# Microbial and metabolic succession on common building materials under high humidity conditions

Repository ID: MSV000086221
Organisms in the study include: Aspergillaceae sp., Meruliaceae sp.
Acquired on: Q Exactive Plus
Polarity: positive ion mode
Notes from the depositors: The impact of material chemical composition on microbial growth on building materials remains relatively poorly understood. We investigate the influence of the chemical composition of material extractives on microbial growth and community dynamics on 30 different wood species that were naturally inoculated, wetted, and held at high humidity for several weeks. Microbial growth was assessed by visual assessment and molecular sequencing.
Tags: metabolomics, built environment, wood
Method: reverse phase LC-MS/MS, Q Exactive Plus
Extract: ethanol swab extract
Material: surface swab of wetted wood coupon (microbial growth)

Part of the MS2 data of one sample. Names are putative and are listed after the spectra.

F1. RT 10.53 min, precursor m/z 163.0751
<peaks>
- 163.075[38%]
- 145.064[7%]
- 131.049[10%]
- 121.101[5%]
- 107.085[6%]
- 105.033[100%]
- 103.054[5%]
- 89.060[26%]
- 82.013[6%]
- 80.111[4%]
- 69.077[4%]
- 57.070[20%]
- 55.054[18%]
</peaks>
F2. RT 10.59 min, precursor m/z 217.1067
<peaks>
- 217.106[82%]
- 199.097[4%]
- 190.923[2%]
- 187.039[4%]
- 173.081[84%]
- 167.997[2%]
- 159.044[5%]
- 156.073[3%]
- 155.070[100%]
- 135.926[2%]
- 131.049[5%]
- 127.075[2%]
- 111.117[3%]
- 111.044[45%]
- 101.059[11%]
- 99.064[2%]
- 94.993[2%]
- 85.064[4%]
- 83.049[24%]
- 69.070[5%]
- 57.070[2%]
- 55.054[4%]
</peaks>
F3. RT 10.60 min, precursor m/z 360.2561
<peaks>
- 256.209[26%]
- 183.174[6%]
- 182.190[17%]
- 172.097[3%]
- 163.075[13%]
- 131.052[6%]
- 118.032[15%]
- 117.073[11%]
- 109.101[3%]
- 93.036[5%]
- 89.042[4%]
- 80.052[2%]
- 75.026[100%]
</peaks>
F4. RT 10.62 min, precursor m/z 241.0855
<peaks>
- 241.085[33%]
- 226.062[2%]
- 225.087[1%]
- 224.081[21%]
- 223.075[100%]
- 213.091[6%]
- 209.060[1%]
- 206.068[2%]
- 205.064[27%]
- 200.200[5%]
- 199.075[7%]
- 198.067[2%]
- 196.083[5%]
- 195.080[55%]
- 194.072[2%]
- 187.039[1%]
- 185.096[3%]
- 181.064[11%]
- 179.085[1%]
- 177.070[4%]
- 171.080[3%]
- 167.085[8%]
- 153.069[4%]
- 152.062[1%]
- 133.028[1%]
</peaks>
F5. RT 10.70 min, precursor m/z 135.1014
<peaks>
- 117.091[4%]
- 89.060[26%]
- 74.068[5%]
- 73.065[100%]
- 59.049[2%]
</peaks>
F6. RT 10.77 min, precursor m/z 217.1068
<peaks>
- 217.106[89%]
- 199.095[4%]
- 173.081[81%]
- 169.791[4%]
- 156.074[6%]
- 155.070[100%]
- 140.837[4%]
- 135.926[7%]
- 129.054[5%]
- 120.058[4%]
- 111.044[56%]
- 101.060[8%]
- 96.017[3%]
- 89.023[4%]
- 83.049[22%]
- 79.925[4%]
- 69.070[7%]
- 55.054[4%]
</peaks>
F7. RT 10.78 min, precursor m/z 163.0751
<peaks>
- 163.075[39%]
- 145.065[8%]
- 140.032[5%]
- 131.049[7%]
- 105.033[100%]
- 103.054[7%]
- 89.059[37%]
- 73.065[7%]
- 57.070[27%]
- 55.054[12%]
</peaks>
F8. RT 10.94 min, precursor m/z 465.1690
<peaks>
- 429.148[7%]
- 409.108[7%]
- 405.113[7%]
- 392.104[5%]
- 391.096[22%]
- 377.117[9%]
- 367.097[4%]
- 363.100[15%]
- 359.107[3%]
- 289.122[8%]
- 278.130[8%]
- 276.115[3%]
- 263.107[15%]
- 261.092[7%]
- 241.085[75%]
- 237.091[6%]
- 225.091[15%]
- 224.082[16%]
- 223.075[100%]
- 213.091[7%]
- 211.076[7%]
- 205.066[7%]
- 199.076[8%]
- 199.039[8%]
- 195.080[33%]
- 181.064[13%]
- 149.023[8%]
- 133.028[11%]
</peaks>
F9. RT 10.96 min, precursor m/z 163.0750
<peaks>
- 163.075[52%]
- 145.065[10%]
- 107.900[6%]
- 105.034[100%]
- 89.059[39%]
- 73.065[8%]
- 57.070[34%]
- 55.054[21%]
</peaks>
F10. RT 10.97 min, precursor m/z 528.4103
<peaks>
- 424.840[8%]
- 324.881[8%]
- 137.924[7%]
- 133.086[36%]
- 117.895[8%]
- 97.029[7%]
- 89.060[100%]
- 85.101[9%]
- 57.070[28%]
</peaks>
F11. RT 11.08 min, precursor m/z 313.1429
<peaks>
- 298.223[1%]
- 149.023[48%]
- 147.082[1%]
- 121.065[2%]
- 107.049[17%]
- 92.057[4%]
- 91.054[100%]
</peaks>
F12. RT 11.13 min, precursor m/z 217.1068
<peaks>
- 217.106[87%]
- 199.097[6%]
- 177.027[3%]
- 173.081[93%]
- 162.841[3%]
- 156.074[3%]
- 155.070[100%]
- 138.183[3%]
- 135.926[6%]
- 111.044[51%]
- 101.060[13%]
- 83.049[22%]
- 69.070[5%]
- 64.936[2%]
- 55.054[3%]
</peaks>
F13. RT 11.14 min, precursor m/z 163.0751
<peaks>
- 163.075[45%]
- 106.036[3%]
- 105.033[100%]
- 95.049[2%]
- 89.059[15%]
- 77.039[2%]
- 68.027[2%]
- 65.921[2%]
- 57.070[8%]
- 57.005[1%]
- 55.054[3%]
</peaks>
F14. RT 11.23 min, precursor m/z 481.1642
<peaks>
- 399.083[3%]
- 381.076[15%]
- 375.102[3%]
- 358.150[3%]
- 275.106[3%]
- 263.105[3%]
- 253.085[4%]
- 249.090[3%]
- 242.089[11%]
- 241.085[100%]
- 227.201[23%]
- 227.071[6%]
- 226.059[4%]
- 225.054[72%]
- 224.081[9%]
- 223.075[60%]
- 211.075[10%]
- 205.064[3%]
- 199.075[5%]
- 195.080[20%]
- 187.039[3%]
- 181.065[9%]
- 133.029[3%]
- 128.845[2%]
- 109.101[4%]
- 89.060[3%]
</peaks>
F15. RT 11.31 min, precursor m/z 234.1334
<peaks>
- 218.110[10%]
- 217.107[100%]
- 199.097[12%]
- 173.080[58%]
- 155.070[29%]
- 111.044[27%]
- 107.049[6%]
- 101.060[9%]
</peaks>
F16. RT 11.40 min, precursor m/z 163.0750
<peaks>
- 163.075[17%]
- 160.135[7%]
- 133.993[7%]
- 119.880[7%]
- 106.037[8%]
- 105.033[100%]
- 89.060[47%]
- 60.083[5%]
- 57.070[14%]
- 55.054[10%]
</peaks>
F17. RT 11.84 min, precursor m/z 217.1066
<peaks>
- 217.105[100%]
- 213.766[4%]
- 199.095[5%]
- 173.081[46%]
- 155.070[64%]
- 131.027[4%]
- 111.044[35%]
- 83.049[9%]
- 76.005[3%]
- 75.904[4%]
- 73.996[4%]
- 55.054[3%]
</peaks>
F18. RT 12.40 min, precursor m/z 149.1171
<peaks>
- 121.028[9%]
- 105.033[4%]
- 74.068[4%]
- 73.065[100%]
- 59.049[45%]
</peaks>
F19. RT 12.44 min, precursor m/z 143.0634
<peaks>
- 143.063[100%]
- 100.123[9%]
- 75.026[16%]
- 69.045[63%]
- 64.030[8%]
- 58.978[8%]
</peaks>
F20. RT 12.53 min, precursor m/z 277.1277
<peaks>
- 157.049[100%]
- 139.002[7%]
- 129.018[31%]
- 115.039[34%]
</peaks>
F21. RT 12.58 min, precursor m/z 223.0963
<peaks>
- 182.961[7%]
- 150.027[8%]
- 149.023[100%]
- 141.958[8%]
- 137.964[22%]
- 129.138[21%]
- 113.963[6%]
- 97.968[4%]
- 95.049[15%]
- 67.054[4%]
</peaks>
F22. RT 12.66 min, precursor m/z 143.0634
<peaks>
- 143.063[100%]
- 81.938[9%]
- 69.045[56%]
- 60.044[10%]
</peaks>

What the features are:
F1 (163.0751): Ion formula C10H11O2+; adduct and structure open. Confidence 1.00.
Peak formulas, by exact mass: 163.075 precursor; 145.064 C10H9O+ (loss of H2O); 131.049 C9H7O+ (loss of CH4O); 107.085 C8H11+ (loss of C2O2); 105.033 C7H5O+ (loss of C3H6O); 103.054 C8H7+ (loss of C2H4O2); 55.054 C4H7+ (loss of C6H4O2)
F2 (217.1067): Ion formula C10H17O5+; adduct and structure open. Confidence 0.99.
Peak formulas, by exact mass: 217.106 precursor; 173.081 C8H13O4+ (loss of C2H4O); 155.070 C8H11O3+ (loss of C2H6O2); 131.049 C9H7O+ (loss of CH10O4); 111.044 C6H7O2+ (loss of C4H10O3); 101.059 C5H9O2+ (loss of C5H8O3); 83.049 C5H7O+ (loss of C5H10O4); 69.070 C5H9+ (loss of C5H8O5)
F3 (360.2561): Best ion formula, uncertain: C19H38NO3S+. This ion alone may not settle the call.
Peak formulas, by exact mass: 256.209 C15H30NS+ (loss of C4H8O3); 183.174 C12H23O+ (loss of C7H15NO2S); 182.190 C12H24N+ (loss of C7H14O3S); 163.075 C10H11O2+ (loss of C9H27NOS); 131.052 C6H11OS+; 118.032 C4H8NOS+; 117.073 C6H13S+; 93.036 C3H9OS+; 75.026 C3H7S+
F4 (241.0855): Ion C15H13O3+, likely [M+H]+ of C15H12O3; structure open.
Peak formulas, by exact mass: 241.085 precursor; 223.075 C15H11O2+ (loss of H2O); 213.091 C14H13O2+ (loss of CO); 205.064 C15H9O+ (loss of 2 H2O); 199.075 C13H11O2+ (loss of C2H2O); 195.080 C14H11O+ (loss of CH2O2); 181.064 C13H9O+ (loss of C2H4O2); 177.070 C14H9+ (loss of CH2O2 + H2O); 167.085 C13H11+ (loss of C2H2O3); 153.069 C12H9+ (loss of C3H4O3)
Possible structures for C15H12O3 [M+H]+ (probability): Xyloidone, CC1(C)C=CC2=C(O1)C(=O)c1ccccc1C2=O: 0.27; CC=CC1CC2=C(O1)C(=O)c1ccccc1C2=O: 0.08; CC1(C)C=CC2=C(O1)c1ccccc1C(=O)C2=O: 0.05; CC12CC3=C(CC1O2)C(=O)c1ccccc1C3=O: 0.04; C=C(C)C1(C)OC2=C1C(=O)c1ccccc1C2=O (in silico): 0.03; not listed: 0.53
F5 (135.1014): Ion formula C6H15O3+; adduct and structure open. Confidence 1.00.
Peak formulas, by exact mass: 89.060 C4H9O2+ (loss of C2H6O); 73.065 C4H9O+ (loss of C2H6O2)
F6 (217.1068): Ion formula C10H17O5+; adduct and structure open. Confidence 0.99.
Peak formulas, by exact mass: 217.106 precursor; 173.081 C8H13O4+ (loss of C2H4O); 155.070 C8H11O3+ (loss of C2H6O2); 129.054 C6H9O3+ (loss of C4H8O2); 111.044 C6H7O2+ (loss of C4H10O3); 101.060 C5H9O2+ (loss of C5H8O3); 83.049 C5H7O+ (loss of C5H10O4); 69.070 C5H9+ (loss of C5H8O5)
F7 (163.0751): Ion formula C10H11O2+; adduct and structure open.
Peak formulas, by exact mass: 163.075 precursor; 145.065 C10H9O+ (loss of H2O); 131.049 C9H7O+ (loss of CH4O); 105.033 C7H5O+ (loss of C3H6O); 103.054 C8H7+ (loss of C2H4O2); 55.054 C4H7+ (loss of C6H4O2)
F8 (465.1690): Ion formula C30H25O5+; adduct and structure open. Confidence 0.95.
Peak formulas, by exact mass: 429.148 C30H21O3+ (loss of 2 H2O); 405.113 C27H17O4+ (loss of C3H8O); 391.096 C26H15O4+ (loss of C4H10O); 377.117 C26H17O3+ (loss of C4H8O2); 363.100 C25H15O3+ (loss of C5H10O2); 289.122 C20H17O2+ (loss of C10H8O3); 263.107 C18H15O2+; 241.085 C15H13O3+; 237.091 C16H13O2+; 225.091 C15H13O2+; 223.075 C15H11O2+; 213.091 C14H13O2+; 211.076 C14H11O2+; 199.076 C13H11O2+; 199.039 C12H7O3+; 195.080 C14H11O+; 181.064 C13H9O+; 149.023 C8H5O3+; 133.028 C8H5O2+
F9 (163.0750): Ion formula C10H11O2+; adduct and structure open. Confidence 1.00.
Peak formulas, by exact mass: 163.075 precursor; 145.065 C10H9O+ (loss of H2O); 105.034 C7H5O+ (loss of C3H6O); 55.054 C4H7+ (loss of C6H4O2)
F10 (528.4103): Ion C26H58NO9+, likely [M+NH4]+ of C26H54O9; structure open. Class: Organooxygen compounds.
Peak formulas, by exact mass: 133.086 C6H13O3+; 97.029 C5H5O2+; 89.060 C4H9O2+; 85.101 C6H13+; 57.070 C4H9+
Possible structures for C26H54O9 [M+NH4]+ (probability): CCCCCCCCCCOCCOCCOCCOCCOCCOCCOCCOCCO: 0.51; not listed: 0.49
F11 (313.1429): Benzyl butyl phthalate, CCCCOC(=O)c1ccccc1C(=O)OCc1ccccc1 or a close isomer (C19H20O4, [M+H]+). Class: Benzene and substituted derivatives. Confidence 0.97.
Peak formulas, by exact mass: 149.023 C8H5O3+ (loss of C11H16O); 107.049 C7H7O+; 91.054 C7H7+
Possible structures for C19H20O4 [M+H]+ (probability): Benzyl butyl phthalate, CCCCOC(=O)c1ccccc1C(=O)OCc1ccccc1: 0.48; not listed: 0.52
F12 (217.1068): Ion formula C10H17O5+; adduct and structure open.
Peak formulas, by exact mass: 217.106 precursor; 199.097 C10H15O4+ (loss of H2O); 173.081 C8H13O4+ (loss of C2H4O); 155.070 C8H11O3+ (loss of C2H6O2); 111.044 C6H7O2+ (loss of C4H10O3); 101.060 C5H9O2+ (loss of C5H8O3); 83.049 C5H7O+ (loss of C5H10O4); 69.070 C5H9+ (loss of C5H8O5)
F13 (163.0751): Ion formula C10H11O2+; adduct and structure open. Possibly formed in the source.
Peak formulas, by exact mass: 163.075 precursor; 105.033 C7H5O+ (loss of C3H6O)
F14 (481.1642): Ion formula C30H25O6+; adduct and structure open.
Peak formulas, by exact mass: 381.076 C24H13O5+ (loss of C6H12O); 253.085 C16H13O3+; 241.085 C15H13O3+; 227.071 C14H11O3+; 225.054 C14H9O3+; 223.075 C15H11O2+; 211.075 C14H11O2+; 199.075 C13H11O2+; 195.080 C14H11O+; 181.065 C13H9O+; 109.101 C8H13+
F15 (234.1334): Ion formula C10H20NO5+; adduct and structure open.
Peak formulas, by exact mass: 217.107 C10H17O5+ (loss of NH3); 199.097 C10H15O4+ (loss of H2O + NH3); 173.080 C8H13O4+ (loss of C2H7NO); 155.070 C8H11O3+ (loss of C2H9NO2); 111.044 C6H7O2+ (loss of C4H13NO3); 107.049 C7H7O+ (loss of C3H13NO4); 101.060 C5H9O2+ (loss of C5H11NO3)
F16 (163.0750): Ion formula C10H11O2+; adduct and structure open.
Peak formulas, by exact mass: 163.075 precursor; 105.033 C7H5O+ (loss of C3H6O); 55.054 C4H7+ (loss of C6H4O2)
Possible structures for C10H10O2 [M+H]+ (probability): Benzoylacetone, CC(=O)CC(=O)c1ccccc1: 0.48; Allyl benzoate, C=CCOC(=O)c1ccccc1: 0.10; not listed: 0.42
F17 (217.1066): Ion C10H17O5+, likely [M+H]+ of C10H16O5; structure open. Confidence 0.79.
Peak formulas, by exact mass: 217.105 precursor; 173.081 C8H13O4+ (loss of C2H4O); 155.070 C8H11O3+ (loss of C2H6O2); 111.044 C6H7O2+ (loss of C4H10O3); 83.049 C5H7O+ (loss of C5H10O4); 55.054 C4H7+ (loss of C6H10O5)
Possible structures (probability): Lactone G (AA-DEG), O=C1CCCCC(=O)OCCOCCO1 as [M+H]+: 0.30; bis(2-hydroxyethyl) hexanedioate, O=C(CCCCC(=O)OCCO)OCCO as [M+H-H2O]+: 0.17; not listed: 0.53
F18 (149.1171): Ion C7H17O3+, likely [M+H]+ of C7H16O3; structure open.
Peak formulas, by exact mass: 73.065 C4H9O+ (loss of C3H8O2); 59.049 C3H7O+ (loss of C4H10O2)
Possible structures for C7H16O3 [M+H]+ (probability): 1-(1-methoxypropan-2-yloxy)propan-2-ol, COCC(C)OCC(C)O: 0.21; 2-(2-methoxypropoxy)propan-1-ol, COC(C)COC(C)CO: 0.03; not listed: 0.76
F19 (143.0634): Ion C6H11N2S+, likely [M+H]+ of C6H10N2S; structure open.
Peak formulas, by exact mass: 143.063 precursor; 75.026 C3H7S+ (loss of C3H4N2); 69.045 C3H5N2+ (loss of C3H6S); 64.030 C5H4+•
F20 (277.1277): [M+H]+ of C12H20O7: Triethyl citrate, CCOC(=O)CC(O)(CC(=O)OCC)C(=O)OCC. Class: Carboxylic acids and derivatives.
Peak formulas, by exact mass: 157.049 C7H9O4+ (loss of C5H12O3); 129.018 C5H5O4+ (loss of C7H16O3); 115.039 C5H7O3+ (loss of C7H14O4)
Possible structures for C12H20O7 [M+H]+ (probability): Triethyl citrate, CCOC(=O)CC(O)(CC(=O)OCC)C(=O)OCC: 0.96; not listed: 0.04
F21 (223.0963): Diethyl phthalate, CCOC(=O)c1ccccc1C(=O)OCC or a close isomer (C12H14O4, [M+H]+). Class: Benzene and substituted derivatives.
Peak formulas, by exact mass: 149.023 C8H5O3+ (loss of C4H10O); 95.049 C6H7O+ (loss of C6H8O3)
Possible structures for C12H14O4 [M+H]+ (probability): Diethyl phthalate, CCOC(=O)c1ccccc1C(=O)OCC: 0.47; not listed: 0.53
F22 (143.0634): Ion C6H11N2S+, likely [M+H]+ of C6H10N2S; structure open.
Peak formulas, by exact mass: 143.063 precursor; 69.045 C3H5N2+ (loss of C3H6S)
